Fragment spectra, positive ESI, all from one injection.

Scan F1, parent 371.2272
87.0445  4 (C4H7O2+)
89.0601  100 (C4H9O2+)
90.0634  5
133.0858  61 (C6H13O3+)
134.0892  5
177.1118  15 (C8H17O4+)
371.2252  4 (precursor)
Annotation: Composition C16H35O9+; not identified further. Likely class: Organooxygen compounds. (p = 0.99). Retention 2.1 min.

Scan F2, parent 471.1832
86.0976  1
87.0452  1
89.0601  2 (C4H9O2+)
95.0117  1
99.0453  1
111.0453  1
112.0144  1
113.0210  2 (C3H6NaO3+)
133.0861  2 (C6H13O3+)
140.0680  1
181.0518  1
185.0420  3 (C6H10NaO5+)
201.0368  1 (C6H10NaO6+)
203.0523  2 (C6H12NaO6+)
219.0622  2 (C10H12NaO4+)
234.0642  1
234.0860  16 (C11H15NaO4+•)
235.0913  3
259.0783  5 (C9H16NaO7+)
260.0862  1
277.1043  2 (C13H18NaO5+)
301.1124  1 (C10H21O10+)
309.1357  1
440.1640  2 (C19H29NaO10+•)
441.1725  5 (C19H30NaO10+ loss of CH2O)
442.1761  1
455.2495  1
471.1830  100 (precursor)
Annotation: Ion C20H32NaO11+, likely [M+Na]+ of C20H32O11; structure open. Likely class: Benzene and substituted derivatives. (p = 0.96). Retention 2.2 min.
Possible structures for C20H32O11 [M+Na]+ (probability): COc1cc(CCCO)cc(OC)c1OC(CO)COC1OC(CO)C(O)C(O)C1O (in silico): 0.19; COc1cc(OC(CO)COC2OC(CO)C(O)C(O)C2O)c(OC)cc1CCCO: 0.13; something else: 0.68

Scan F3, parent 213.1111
81.0704  26 (C6H9+)
85.0653  20 (C5H9O+)
93.0703  26 (C7H9+)
95.0495  18 (C6H7O+)
95.0859  30 (C7H11+)
99.0443  20 (C5H7O2+)
107.0494  38 (C7H7O+)
107.0858  29 (C8H11+)
109.0651  30 (C7H9O+)
109.1014  19 (C8H13+)
121.1013  18
123.0805  23
125.0599  18 (C7H9O2+ loss of C4H8O2)
127.1118  18 (C8H15O+ loss of C3H2O3)
135.0804  36
137.0960  41 (C9H13O+ loss of C2H4O3)
149.0961  23 (C10H13O+ loss of CH2O2 + H2O)
151.0754  17 (C9H11O2+ loss of C2H6O2)
153.0909  44 (C9H13O2+ loss of C2H4O2)
154.1223  22
155.1065  34 (C9H15O2+ loss of C2H2O2)
163.0751  33 (C10H11O2+ loss of CH6O2)
167.0702  100 (C9H11O3+ loss of C2H6O)
167.1066  21 (C10H15O2+ loss of CH2O2)
177.0910  17 (C11H13O2+ loss of 2 H2O)
179.1063  17
195.1014  42 (C11H15O3+ loss of H2O)
195.1405  19
Annotation: Ion C11H17O4+, likely [M+H]+ of C11H16O4; structure open. Likely class: Phenols. (p = 0.94). Retention 2.2 min.
Possible structures for C11H16O4 [M+H]+ (probability): 4-(3-hydroxypropyl)-2,6-dimethoxyphenol, COc1cc(CCCO)cc(OC)c1O: 0.38; something else: 0.62

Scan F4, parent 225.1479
85.0652  16 (C5H9O+)
93.0702  13 (C7H9+)
95.0495  12 (C6H7O+)
95.0858  100 (C7H11+)
96.0891  9
99.0443  18 (C5H7O2+)
105.0701  9 (C8H9+)
107.0857  18 (C8H11+)
109.0649  14 (C7H9O+)
111.0806  15 (C7H11O+)
113.0598  14 (C6H9O2+)
119.0856  24 (C9H11+)
121.1012  19
123.0804  55
123.1167  11 (C9H15+)
135.1167  17 (C10H15+ loss of C3H6O3)
140.0465  25 (C7H8O3+•)
147.1166  12 (C11H15+ loss of C2H6O3)
149.0959  41 (C10H13O+ loss of C3H8O2)
155.0699  56 (C8H11O3+ loss of C5H10)
161.1322  16 (C12H17+ loss of CH2O2 + H2O)
165.1271  13 (C11H17O+ loss of C2H4O2)
167.0700  22 (C9H11O3+ loss of C4H10)
167.1063  9 (C10H15O2+ loss of C3H6O)
181.0492  63
189.1270  16 (C13H17O+ loss of 2 H2O)
207.1369  29
209.0805  22
Annotation: Ion C13H21O3+, likely [M+H]+ of C13H20O3; structure open. (p = 0.96). Retention 2.1 min.

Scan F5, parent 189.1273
81.0705  6 (C6H9+)
86.0605  10
87.0446  8
91.0546  6 (C7H7+ loss of C6H10O)
93.0703  10 (C7H9+ loss of C6H8O)
95.0495  8 (C6H7O+ loss of C7H10)
105.0701  13 (C8H9+ loss of C5H8O)
105.9631  7
107.0857  10 (C8H11+ loss of C5H6O)
119.0856  27 (C9H11+ loss of C4H6O)
121.9663  25
131.0854  17 (C10H11+ loss of C3H6O)
133.1011  17 (C10H13+ loss of C3H4O)
135.0802  10
139.9820  10
145.1010  15 (C11H13+ loss of C2H4O)
147.0803  14 (C10H11O+ loss of C3H6)
147.1169  21 (C11H15+ loss of C2H2O)
150.0620  6
156.0932  11 (C12H12+•)
159.0691  6
161.0958  7 (C11H13O+ loss of C2H4)
161.1323  15 (C12H17+ loss of CO)
163.0751  6
167.9768  20
171.1164  27 (C13H15+ loss of H2O)
174.1038  11 (C12H14O+•)
189.1272  100 (precursor)
Annotation: Composition C13H17O+; not identified further. (p = 1.00). Retention 2.1 min.

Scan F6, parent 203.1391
79.0548  5 (C6H7+)
81.0704  6 (C6H9+)
83.0496  6 (C5H7O+)
85.0401  12 (C3H5N2O+)
87.0557  20 (C3H7N2O+)
89.0350  25 (C2H5N2O2+)
95.0858  4 (C7H11+)
97.1014  4 (C7H13+)
99.0807  16 (C6H11O+)
105.0704  3 (C8H9+ loss of CH10N2O3)
107.0858  10 (C8H11+ loss of CH8N2O3)
114.1279  32 (C7H16N+ loss of C2H3NO3)
123.0804  4
124.1122  7 (C8H14N+ loss of CH5NO3)
125.0961  15
142.1225  56 (C8H16NO+ loss of CH3NO2)
143.1067  11 (C8H15O2+ loss of CH4N2O)
143.1276  6
145.1011  5
159.1165  4
161.0647  6
168.1017  5 (C9H14NO2+ loss of H2O + NH3)
177.0909  4
183.0778  10
185.1292  4 (C9H17N2O2+ loss of H2O)
187.0770  3
187.0983  4
203.1388  100 (precursor)
Annotation: Composition C9H19N2O3+; not identified further. (p = 0.99). Retention 2.1 min.

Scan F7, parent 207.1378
85.0653  11 (C5H9O+)
93.0703  9 (C7H9+)
95.0496  6 (C6H7O+)
95.0859  72 (C7H11+)
96.0891  5
105.0701  12 (C8H9+)
107.0858  23 (C8H11+)
109.0650  11 (C7H9O+ loss of C6H10O)
113.0599  7 (C6H9O2+ loss of C7H10)
119.0856  26 (C9H11+ loss of C4H8O2)
121.0649  5 (C8H9O+ loss of C5H10O)
121.1013  15
123.0805  44
131.0855  10 (C10H11+ loss of C3H8O2)
133.1011  12 (C10H13+ loss of C3H6O2)
135.0804  5
135.1167  7 (C10H15+ loss of C3H4O2)
137.0959  6 (C9H13O+ loss of C4H6O)
147.0802  6 (C10H11O+ loss of C3H8O)
147.1166  13 (C11H15+ loss of C2H4O2)
149.0960  100 (C10H13O+ loss of C3H6O)
150.0993  12
151.1116  11 (C10H15O+ loss of C3H4O)
161.1322  14 (C12H17+ loss of CH2O2)
165.1272  13 (C11H17O+ loss of C2H2O)
171.1165  5 (C13H15+ loss of 2 H2O)
189.1272  20 (C13H17O+ loss of H2O)
207.1377  60 (precursor)
Annotation: Composition C13H19O2+; not identified further. (p = 1.00) Co-elutes with F4, which gives this ion as a fragment: possibly formed in the source. Retention 2.1 min.

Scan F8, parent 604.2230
155.0700  4 (C8H11O3+)
167.0700  12 (C9H11O3+)
177.0543  9 (C10H9O3+)
181.0493  100 (C9H9O4+)
182.0527  11
199.0599  8 (C9H11O5+)
209.0805  8 (C11H13O4+)
227.0911  8 (C11H15O5+)
325.0913  8 (C15H17O8+)
343.1018  6 (C15H19O9+)
443.1677  4
Annotation: Ion C26H38NO15+, likely [M+NH4]+ of C26H34O15; structure open. Likely class: Tannins. (p = 1.00). Retention 2.2 min.
Possible structures for C26H34O15 [M+NH4]+ (probability): COc1cc(C(=O)OCC2OC(OC(CO)C(O)c3cc(OC)c(O)c(OC)c3)C(O)C(O)C2O)cc(OC)c1O: 0.45; COc1cc(C(=O)OCC2OC(Oc3c(OC)cc(C(O)C(O)CO)cc3OC)C(O)C(O)C2O)cc(OC)c1O (in silico): 0.10; something else: 0.45

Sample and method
Acquired on: Orbitrap (Q-Exactive)
Study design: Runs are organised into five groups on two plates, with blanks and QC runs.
Run type: blank
MassIVE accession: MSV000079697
